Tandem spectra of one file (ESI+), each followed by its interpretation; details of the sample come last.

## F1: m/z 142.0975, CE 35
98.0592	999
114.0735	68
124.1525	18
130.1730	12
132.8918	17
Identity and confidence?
Ion formula C6H12N3O+; adduct and structure open. (p = 0.95). Retention 15.4 min.

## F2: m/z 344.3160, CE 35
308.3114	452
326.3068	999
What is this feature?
Ion formula C20H42NO3+; adduct and structure open. (p = 1.00). Retention 36.9 min.

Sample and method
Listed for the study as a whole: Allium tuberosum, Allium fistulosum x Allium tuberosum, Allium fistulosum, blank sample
Mass spectrometer: LTQ-FT (Thermo Fisher Scientific)
Sample metadata: tissue: leaf; organism: Allium fistulosum; cultivar: Nissatonegi
Title: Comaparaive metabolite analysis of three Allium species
